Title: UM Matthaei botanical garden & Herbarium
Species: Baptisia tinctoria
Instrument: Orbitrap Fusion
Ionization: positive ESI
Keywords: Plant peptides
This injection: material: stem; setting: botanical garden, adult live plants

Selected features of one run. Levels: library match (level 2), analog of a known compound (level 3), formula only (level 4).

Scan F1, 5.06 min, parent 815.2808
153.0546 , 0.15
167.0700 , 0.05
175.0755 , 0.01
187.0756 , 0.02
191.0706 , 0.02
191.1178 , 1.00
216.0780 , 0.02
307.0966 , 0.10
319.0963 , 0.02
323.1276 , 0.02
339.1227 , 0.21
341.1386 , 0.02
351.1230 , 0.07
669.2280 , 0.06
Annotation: Unknown.

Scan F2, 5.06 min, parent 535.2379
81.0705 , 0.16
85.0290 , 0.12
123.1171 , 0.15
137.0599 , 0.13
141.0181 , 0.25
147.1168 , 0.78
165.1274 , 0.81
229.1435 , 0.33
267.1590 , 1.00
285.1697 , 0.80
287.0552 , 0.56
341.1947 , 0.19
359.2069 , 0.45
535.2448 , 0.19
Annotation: The ion is C24H39O13+.
Assigned peaks: 535.2448: C24H39O13+ (precursor); 359.2069: C18H31O7+; 287.0552: C15H11O6+; 285.1697: C15H25O5+; 267.1590: C15H23O4+; 229.1435: C12H21O4+; 165.1274: C11H17O+; 147.1168: C11H15+; 141.0181: C6H5O4+; 137.0599: C8H9O2+; 123.1171: C9H15+; 85.0290: C4H5O2+; 81.0705: C6H9+

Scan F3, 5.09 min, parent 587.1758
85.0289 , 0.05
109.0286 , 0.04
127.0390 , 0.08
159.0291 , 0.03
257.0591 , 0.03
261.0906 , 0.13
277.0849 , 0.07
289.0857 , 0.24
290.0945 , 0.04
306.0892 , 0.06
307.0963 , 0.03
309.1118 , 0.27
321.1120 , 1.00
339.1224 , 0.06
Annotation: The ion is C29H31O13+.
Assigned peaks: 339.1224: C20H19O5+; 321.1120: C20H17O4+; 309.1118: C19H17O4+; 289.0857: C19H13O3+; 261.0906: C18H13O2+; 127.0390: C6H7O3+; 109.0286: C6H5O2+; 85.0289: C4H5O2+

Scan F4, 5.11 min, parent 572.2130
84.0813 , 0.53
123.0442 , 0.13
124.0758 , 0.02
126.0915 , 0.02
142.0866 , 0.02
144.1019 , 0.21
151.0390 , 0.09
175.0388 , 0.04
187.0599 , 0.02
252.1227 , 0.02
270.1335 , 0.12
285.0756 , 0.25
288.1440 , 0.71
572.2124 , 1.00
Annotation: The ion is C29H34NO11+.
Assigned peaks: 572.2124: C29H34NO11+ (precursor); 288.1440: C13H22NO6+; 285.0756: C16H13O5+; 270.1335: C13H20NO5+; 175.0388: C10H7O3+; 151.0390: C8H7O3+; 144.1019: C7H14NO2+; 123.0442: C7H7O2+; 84.0813: C5H10N+

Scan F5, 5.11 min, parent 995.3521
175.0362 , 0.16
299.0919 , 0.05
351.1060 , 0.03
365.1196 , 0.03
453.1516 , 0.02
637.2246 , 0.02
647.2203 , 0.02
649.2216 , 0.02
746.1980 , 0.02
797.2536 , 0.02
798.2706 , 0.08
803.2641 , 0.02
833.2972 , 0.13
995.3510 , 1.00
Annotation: Likely formula C48H60O21 ([M+Na]+, ion C48H60NaO21+).
Assigned peaks: 995.3510: C48H60NaO21+ (precursor); 833.2972: C42H50NaO16+; 647.2203: C28H39O17+; 637.2246: C32H38NaO12+; 453.1516: C23H26NaO8+; 365.1196: C16H22NaO8+; 351.1060: C15H20NaO8+; 299.0919: C17H15O5+; 175.0362: C8H8NaO3+
Chance of each structure for C48H60O21 [M+Na]+: COc1cc(C(O)C(CO)Oc2c(OC)cc(C3OCC4C(c5cc(OC)c(OC(CO)C(O)c6ccc(OC7OC(CO)C(O)C(O)C7O)c(OC)c6)c(OC)c5)OCC34)cc2OC)ccc1O (in silico) (8%); COc1cc(C(O)C(CO)Oc2c(OC)cc(C3CC4OC(c5cc(OC)c(OC(CO)C(O)c6ccc(OC7OC(CO)C(O)C(O)C7O)c(OC)c6)c(OC)c5)CC4O3)cc2OC)ccc1O (in silico) (6%); something else (86%)

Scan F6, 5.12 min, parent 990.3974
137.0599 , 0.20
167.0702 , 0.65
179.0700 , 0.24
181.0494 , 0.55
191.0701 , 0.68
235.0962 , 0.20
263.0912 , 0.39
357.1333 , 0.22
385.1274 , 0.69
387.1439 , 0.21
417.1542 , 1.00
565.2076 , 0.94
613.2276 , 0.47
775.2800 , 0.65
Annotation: Likely formula C48H60O21 ([M+NH4]+, ion C48H64NO21+). Likely class: Lignan glycosides.
Assigned peaks: 775.2800: C38H47O17+; 613.2276: C32H37O12+; 565.2076: C31H33O10+; 417.1542: C22H25O8+; 387.1439: C21H23O7+; 385.1274: C21H21O7+; 357.1333: C20H21O6+; 263.0912: C14H15O5+; 235.0962: C13H15O4+; 191.0701: C11H11O3+; 181.0494: C9H9O4+; 179.0700: C10H11O3+; 167.0702: C9H11O3+; 137.0599: C8H9O2+

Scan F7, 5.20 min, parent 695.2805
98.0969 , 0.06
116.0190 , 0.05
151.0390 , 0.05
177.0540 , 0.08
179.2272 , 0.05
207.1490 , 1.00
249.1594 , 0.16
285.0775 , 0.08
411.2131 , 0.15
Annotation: Unknown.

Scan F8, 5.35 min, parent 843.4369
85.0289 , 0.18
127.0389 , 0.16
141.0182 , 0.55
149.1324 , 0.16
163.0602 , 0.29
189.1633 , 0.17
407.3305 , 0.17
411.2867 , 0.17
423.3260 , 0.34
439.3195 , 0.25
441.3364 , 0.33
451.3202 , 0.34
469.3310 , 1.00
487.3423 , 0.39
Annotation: Likely formula C42H66O17 ([M+H]+, ion C42H67O17+).
Assigned peaks: 487.3423: C30H47O5+; 469.3310: C30H45O4+; 451.3202: C30H43O3+; 441.3364: C29H45O3+; 439.3195: C29H43O3+; 423.3260: C29H43O2+; 407.3305: C29H43O+; 189.1633: C14H21+; 163.0602: C6H11O5+; 149.1324: C11H17+; 141.0182: C6H5O4+; 127.0389: C6H7O3+; 85.0289: C4H5O2+

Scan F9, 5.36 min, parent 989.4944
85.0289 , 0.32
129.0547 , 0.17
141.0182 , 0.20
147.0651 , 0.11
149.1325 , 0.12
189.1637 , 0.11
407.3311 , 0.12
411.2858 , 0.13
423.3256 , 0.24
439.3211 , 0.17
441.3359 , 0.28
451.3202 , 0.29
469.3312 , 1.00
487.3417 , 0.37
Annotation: Likely formula C48H76O21 ([M+H]+, ion C48H77O21+).
Assigned peaks: 487.3417: C30H47O5+; 469.3312: C30H45O4+; 451.3202: C30H43O3+; 441.3359: C29H45O3+; 439.3211: C29H43O3+; 423.3256: C29H43O2+; 407.3311: C29H43O+; 189.1637: C14H21+; 149.1325: C11H17+; 147.0651: C6H11O4+; 141.0182: C6H5O4+; 129.0547: C6H9O3+; 85.0289: C4H5O2+

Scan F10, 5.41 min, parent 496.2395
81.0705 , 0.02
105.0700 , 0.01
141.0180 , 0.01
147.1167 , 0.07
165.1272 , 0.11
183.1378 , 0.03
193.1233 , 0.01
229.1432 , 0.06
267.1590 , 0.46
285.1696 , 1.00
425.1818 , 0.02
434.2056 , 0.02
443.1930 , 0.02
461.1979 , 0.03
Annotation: Likely formula C21H34O12 ([M+NH4]+, ion C21H38NO12+).
Assigned peaks: 285.1696: C15H25O5+; 267.1590: C15H23O4+; 229.1432: C12H21O4+; 165.1272: C11H17O+; 147.1167: C11H15+

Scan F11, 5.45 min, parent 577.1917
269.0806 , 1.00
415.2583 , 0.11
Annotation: The ion is C28H33O13+.
Assigned peaks: 269.0806: C16H13O4+
Chance of each structure for C28H32O13 [M+H]+: Formononetin 7-O-rutinoside, COc1ccc(-c2coc3cc(OC4OC(COC5OC(C)C(O)C(O)C5O)C(O)C(O)C4O)ccc3c2=O)cc1 (8%); COc1ccc(-c2cc(=O)c3ccc(OC4OC(COC5OC(C)C(O)C(O)C5O)C(O)C(O)C4O)cc3o2)cc1 (5%); C=C1C=C(c2ccc(O)cc2)Oc2cc(OC3OC(CO)C(O)C(O)C3OC3OC(C)C(O)C(O)C3O)cc(O)c21 (4%); something else (83%)

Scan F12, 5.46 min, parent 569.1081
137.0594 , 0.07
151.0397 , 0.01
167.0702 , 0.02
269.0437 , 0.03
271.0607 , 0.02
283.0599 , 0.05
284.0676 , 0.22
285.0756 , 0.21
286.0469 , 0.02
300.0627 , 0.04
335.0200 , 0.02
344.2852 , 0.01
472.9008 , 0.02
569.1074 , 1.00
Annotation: Likely formula C31H20O11 ([M+H]+, ion C31H21O11+).
Assigned peaks: 569.1074: C31H21O11+ (precursor); 300.0627: C16H12O6+•; 286.0469: C15H10O6+•; 285.0756: C16H13O5+; 284.0676: C16H12O5+•; 283.0599: C16H11O5+; 271.0607: C15H11O5+; 269.0437: C15H9O5+; 151.0397: C8H7O3+; 137.0594: C8H9O2+

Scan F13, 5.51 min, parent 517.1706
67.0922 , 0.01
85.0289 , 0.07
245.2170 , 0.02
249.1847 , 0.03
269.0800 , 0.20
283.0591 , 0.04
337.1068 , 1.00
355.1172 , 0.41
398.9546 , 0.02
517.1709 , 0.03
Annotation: Best ion formula, uncertain: C26H29O11+.
Assigned peaks: 517.1709: C26H29O11+ (precursor); 355.1172: C20H19O6+; 337.1068: C20H17O5+; 269.0800: C16H13O4+; 85.0289: C4H5O2+

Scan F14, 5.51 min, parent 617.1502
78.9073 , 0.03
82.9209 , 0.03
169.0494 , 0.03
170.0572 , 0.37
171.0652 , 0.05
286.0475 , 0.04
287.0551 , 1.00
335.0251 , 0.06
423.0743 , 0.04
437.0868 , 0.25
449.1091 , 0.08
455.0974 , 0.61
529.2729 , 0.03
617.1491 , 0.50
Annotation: Best formula C29H28O15 as [M+H]+; not identified further.
Assigned peaks: 617.1491: C29H29O15+ (precursor); 455.0974: C23H19O10+; 449.1091: C21H21O11+; 437.0868: C23H17O9+; 335.0251: C11H11O12+; 287.0551: C15H11O6+; 171.0652: C8H11O4+; 170.0572: C8H10O4+•

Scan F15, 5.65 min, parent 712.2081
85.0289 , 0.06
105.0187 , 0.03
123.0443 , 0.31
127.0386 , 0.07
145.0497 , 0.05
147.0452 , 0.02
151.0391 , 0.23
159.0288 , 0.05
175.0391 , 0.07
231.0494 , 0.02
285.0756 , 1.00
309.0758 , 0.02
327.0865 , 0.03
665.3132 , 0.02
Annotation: Likely formula C31H34O18 ([M+NH4]+, ion C31H38NO18+).
Assigned peaks: 285.0756: C16H13O5+; 175.0391: C10H7O3+; 159.0288: C6H7O5+; 151.0391: C8H7O3+; 145.0497: C6H9O4+; 127.0386: C6H7O3+; 123.0443: C7H7O2+; 85.0289: C4H5O2+

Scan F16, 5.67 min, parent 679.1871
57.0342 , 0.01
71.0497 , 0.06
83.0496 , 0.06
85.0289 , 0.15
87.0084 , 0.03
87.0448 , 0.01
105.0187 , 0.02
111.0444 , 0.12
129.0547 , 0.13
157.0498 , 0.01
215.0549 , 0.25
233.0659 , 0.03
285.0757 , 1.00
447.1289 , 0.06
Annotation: Likely formula C31H34O17 ([M+H]+, ion C31H35O17+).
Assigned peaks: 447.1289: C22H23O10+; 285.0757: C16H13O5+; 215.0549: C9H11O6+; 129.0547: C6H9O3+; 111.0444: C6H7O2+; 85.0289: C4H5O2+; 83.0496: C5H7O+; 71.0497: C4H7O+

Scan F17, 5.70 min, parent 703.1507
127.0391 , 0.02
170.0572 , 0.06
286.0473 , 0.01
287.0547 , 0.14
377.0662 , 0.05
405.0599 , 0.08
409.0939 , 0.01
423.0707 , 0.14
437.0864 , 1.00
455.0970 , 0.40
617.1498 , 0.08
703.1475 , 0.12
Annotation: Formula only (level 4): C32H30O18, [M+H]+.
Assigned peaks: 703.1475: C32H31O18+ (precursor); 617.1498: C29H29O15+ (loss of C3H2O3); 455.0970: C23H19O10+; 437.0864: C23H17O9+; 423.0707: C22H15O9+; 405.0599: C22H13O8+; 377.0662: C21H13O7+; 287.0547: C15H11O6+

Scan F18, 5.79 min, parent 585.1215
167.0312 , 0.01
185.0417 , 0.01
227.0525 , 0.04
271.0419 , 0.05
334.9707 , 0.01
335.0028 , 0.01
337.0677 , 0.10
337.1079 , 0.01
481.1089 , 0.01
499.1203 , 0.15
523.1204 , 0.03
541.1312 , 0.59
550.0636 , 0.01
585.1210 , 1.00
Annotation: Likely formula C26H26O14 ([M+Na]+, ion C26H26NaO14+).
Assigned peaks: 585.1210: C26H26NaO14+ (precursor); 541.1312: C25H26NaO12+ (loss of CO2); 523.1204: C25H24NaO11+ (loss of CH2O3); 499.1203: C23H24NaO11+ (loss of C3H2O3); 337.0677: C17H14NaO6+; 271.0419: C9H12NaO8+; 227.0525: C8H12NaO6+

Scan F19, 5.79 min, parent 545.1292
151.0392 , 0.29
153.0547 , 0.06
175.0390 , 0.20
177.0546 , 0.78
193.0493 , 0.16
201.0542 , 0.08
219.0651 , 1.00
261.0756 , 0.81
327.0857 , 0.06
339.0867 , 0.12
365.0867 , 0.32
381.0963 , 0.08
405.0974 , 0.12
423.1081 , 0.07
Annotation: Likely formula C26H24O13 ([M+H]+, ion C26H25O13+).
Assigned peaks: 423.1081: C23H19O8+; 405.0974: C23H17O7+; 381.0963: C21H17O7+; 365.0867: C17H17O9+; 339.0867: C19H15O6+; 327.0857: C18H15O6+; 261.0756: C14H13O5+; 219.0651: C12H11O4+; 201.0542: C12H9O3+; 193.0493: C10H9O4+; 177.0546: C10H9O3+; 175.0390: C10H7O3+; 153.0547: C8H9O3+; 151.0392: C8H7O3+

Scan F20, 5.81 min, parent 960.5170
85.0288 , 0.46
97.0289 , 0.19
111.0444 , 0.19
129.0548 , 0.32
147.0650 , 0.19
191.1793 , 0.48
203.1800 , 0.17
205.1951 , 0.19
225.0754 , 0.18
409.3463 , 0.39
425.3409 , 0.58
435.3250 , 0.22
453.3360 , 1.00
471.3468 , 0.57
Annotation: Likely formula C47H74O19 ([M+NH4]+, ion C47H78NO19+).
Assigned peaks: 471.3468: C30H47O4+; 453.3360: C30H45O3+; 435.3250: C30H43O2+; 425.3409: C29H45O2+; 409.3463: C29H45O+; 225.0754: C11H13O5+; 205.1951: C15H25+; 203.1800: C15H23+; 191.1793: C14H23+; 147.0650: C6H11O4+; 129.0548: C6H9O3+; 111.0444: C6H7O2+; 97.0289: C5H5O2+; 85.0288: C4H5O2+

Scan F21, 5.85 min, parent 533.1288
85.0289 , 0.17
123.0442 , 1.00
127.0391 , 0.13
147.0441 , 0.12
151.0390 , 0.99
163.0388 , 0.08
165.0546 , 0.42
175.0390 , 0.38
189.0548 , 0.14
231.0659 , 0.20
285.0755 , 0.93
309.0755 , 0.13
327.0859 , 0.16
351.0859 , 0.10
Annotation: C25H24O13, seen as [M+H]+. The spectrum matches Maackiain-3-O-glucosyl-6''-O-malonate, O=C(O)CC(=O)OCC1OC(Oc2ccc3c(c2)OCC2c4cc5c(cc4OC32)OCO5)C(O)C(O)C1O (MSI level 2). Regioisomers cannot be ruled out by MS2.
Assigned peaks: 351.0859: C20H15O6+; 327.0859: C18H15O6+; 309.0755: C18H13O5+; 285.0755: C16H13O5+; 189.0548: C11H9O3+; 175.0390: C10H7O3+; 165.0546: C9H9O3+; 163.0388: C9H7O3+; 151.0390: C8H7O3+; 147.0441: C9H7O2+; 127.0391: C6H7O3+; 123.0442: C7H7O2+; 85.0289: C4H5O2+

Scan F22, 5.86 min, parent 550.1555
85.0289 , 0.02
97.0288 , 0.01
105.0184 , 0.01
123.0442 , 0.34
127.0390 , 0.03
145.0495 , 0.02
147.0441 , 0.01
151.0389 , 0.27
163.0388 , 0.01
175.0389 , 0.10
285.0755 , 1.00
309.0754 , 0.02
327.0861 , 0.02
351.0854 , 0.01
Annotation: Putatively Maackiain-3-O-glucosyl-6''-O-malonate (C25H24O13, [M+NH4]+): O=C(O)CC(=O)OCC1OC(Oc2ccc3c(c2)OCC2c4cc5c(cc4OC32)OCO5)C(O)C(O)C1O Stereochemistry is not determined.
Assigned peaks: 351.0854: C20H15O6+; 327.0861: C18H15O6+; 309.0754: C18H13O5+; 285.0755: C16H13O5+; 175.0389: C10H7O3+; 163.0388: C9H7O3+; 151.0389: C8H7O3+; 147.0441: C9H7O2+; 145.0495: C6H9O4+; 127.0390: C6H7O3+; 123.0442: C7H7O2+; 105.0184: C3H5O4+; 97.0288: C5H5O2+; 85.0289: C4H5O2+

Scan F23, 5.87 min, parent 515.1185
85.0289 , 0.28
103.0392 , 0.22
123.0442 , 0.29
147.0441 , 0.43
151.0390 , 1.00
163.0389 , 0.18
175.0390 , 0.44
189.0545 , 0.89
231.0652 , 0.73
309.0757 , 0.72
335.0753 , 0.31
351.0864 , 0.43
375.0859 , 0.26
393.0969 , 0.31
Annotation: The ion is C25H23O12+.
Assigned peaks: 393.0969: C22H17O7+; 375.0859: C22H15O6+; 351.0864: C20H15O6+; 335.0753: C16H15O8+; 309.0757: C18H13O5+; 231.0652: C13H11O4+; 189.0545: C11H9O3+; 175.0390: C10H7O3+; 163.0389: C9H7O3+; 151.0390: C8H7O3+; 147.0441: C9H7O2+; 123.0442: C7H7O2+; 103.0392: C4H7O3+; 85.0289: C4H5O2+

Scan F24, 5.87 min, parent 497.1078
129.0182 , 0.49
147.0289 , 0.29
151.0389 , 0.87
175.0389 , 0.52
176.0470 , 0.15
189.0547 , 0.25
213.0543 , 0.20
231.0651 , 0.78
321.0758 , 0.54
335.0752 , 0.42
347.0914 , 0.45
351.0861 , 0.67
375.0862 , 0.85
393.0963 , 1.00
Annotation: The ion is C25H21O11+. Likely class: Isoflavonoids.
Assigned peaks: 393.0963: C22H17O7+; 375.0862: C22H15O6+; 351.0861: C20H15O6+; 347.0914: C21H15O5+; 335.0752: C16H15O8+; 321.0758: C19H13O5+; 231.0651: C13H11O4+; 213.0543: C13H9O3+; 189.0547: C11H9O3+; 176.0470: C10H8O3+•; 175.0389: C10H7O3+; 151.0389: C8H7O3+; 147.0289: C5H7O5+; 129.0182: C5H5O4+

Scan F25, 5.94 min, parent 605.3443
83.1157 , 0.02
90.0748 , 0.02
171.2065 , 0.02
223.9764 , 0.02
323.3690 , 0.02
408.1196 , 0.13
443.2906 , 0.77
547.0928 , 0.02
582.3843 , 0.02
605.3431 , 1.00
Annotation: No annotation.

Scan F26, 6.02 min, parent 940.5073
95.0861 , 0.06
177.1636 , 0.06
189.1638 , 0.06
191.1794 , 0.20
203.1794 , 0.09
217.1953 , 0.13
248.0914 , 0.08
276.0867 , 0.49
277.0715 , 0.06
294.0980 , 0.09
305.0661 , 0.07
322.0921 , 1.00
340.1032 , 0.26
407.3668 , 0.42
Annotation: No confident match or formula.

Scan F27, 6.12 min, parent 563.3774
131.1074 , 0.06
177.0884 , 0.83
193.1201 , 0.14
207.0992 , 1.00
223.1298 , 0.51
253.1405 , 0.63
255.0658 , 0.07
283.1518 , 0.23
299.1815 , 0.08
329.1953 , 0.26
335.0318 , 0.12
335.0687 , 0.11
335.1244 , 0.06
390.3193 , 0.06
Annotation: Unknown.

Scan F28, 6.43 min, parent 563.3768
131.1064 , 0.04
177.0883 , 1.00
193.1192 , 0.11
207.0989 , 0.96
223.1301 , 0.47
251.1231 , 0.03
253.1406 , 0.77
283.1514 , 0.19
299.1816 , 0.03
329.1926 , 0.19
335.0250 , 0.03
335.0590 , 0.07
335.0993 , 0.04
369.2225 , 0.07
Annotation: Unknown.

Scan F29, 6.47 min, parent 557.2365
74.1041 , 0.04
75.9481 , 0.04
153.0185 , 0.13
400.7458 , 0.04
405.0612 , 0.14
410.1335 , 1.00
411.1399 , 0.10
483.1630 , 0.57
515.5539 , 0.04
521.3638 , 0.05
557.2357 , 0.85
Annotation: No confident match or formula.

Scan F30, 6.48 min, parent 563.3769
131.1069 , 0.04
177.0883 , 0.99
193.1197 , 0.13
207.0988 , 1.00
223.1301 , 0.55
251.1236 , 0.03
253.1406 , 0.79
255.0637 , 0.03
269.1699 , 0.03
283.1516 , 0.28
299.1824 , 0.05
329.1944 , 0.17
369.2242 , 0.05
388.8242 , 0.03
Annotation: Unknown.

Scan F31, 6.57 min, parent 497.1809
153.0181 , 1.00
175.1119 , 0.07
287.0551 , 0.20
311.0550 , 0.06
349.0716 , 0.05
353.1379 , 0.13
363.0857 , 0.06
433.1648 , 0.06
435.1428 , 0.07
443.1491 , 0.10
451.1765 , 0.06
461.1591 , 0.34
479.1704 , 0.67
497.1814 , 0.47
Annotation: Best ion formula, uncertain: C27H29O9+.
Assigned peaks: 497.1814: C27H29O9+ (precursor); 479.1704: C27H27O8+ (loss of H2O); 461.1591: C27H25O7+ (loss of 2 H2O); 451.1765: C26H27O7+ (loss of CH2O2); 443.1491: C27H23O6+ (loss of 3 H2O); 435.1428: C25H23O7+ (loss of C2H6O2); 433.1648: C26H25O6+ (loss of CH2O2 + H2O); 363.0857: C21H15O6+; 353.1379: C21H21O5+; 349.0716: C20H13O6+; 311.0550: C17H11O6+; 287.0551: C15H11O6+; 175.1119: C12H15O+; 153.0181: C7H5O4+

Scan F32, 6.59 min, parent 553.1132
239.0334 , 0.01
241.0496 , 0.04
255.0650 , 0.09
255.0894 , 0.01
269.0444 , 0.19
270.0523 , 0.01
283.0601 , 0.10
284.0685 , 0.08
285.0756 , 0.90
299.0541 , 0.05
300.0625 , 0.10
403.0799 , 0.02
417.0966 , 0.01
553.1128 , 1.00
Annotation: The ion is C31H21O10+.
Assigned peaks: 553.1128: C31H21O10+ (precursor); 300.0625: C16H12O6+•; 299.0541: C16H11O6+; 285.0756: C16H13O5+; 283.0601: C16H11O5+; 269.0444: C15H9O5+; 255.0650: C15H11O4+; 241.0496: C14H9O4+

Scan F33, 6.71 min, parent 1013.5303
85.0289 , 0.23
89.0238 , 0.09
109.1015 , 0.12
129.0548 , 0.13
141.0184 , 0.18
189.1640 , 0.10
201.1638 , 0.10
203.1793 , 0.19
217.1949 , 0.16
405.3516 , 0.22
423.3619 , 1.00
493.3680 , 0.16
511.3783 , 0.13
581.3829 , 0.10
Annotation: The ion is C51H81O20+.
Assigned peaks: 581.3829: C36H53O6+; 511.3783: C33H51O4+; 493.3680: C33H49O3+; 423.3619: C30H47O+; 405.3516: C30H45+; 217.1949: C16H25+; 203.1793: C15H23+; 201.1638: C15H21+; 189.1640: C14H21+; 141.0184: C6H5O4+; 129.0548: C6H9O3+; 109.1015: C8H13+; 89.0238: C3H5O3+; 85.0289: C4H5O2+
Chance of each structure for C51H80O20 [M+H]+: CC1OC(OC2C(OC3C(OC4CCC5(C)C(CCC6(C)C5CC=C5C7CC(C)(C)CC(OC=CC(=O)O)C7(C)CCC56C)C4(C)CO)OC(C(=O)O)C(O)C3O)OC(CO)C(O)C2O)C(O)C(O)C1O (20%); something else (80%)
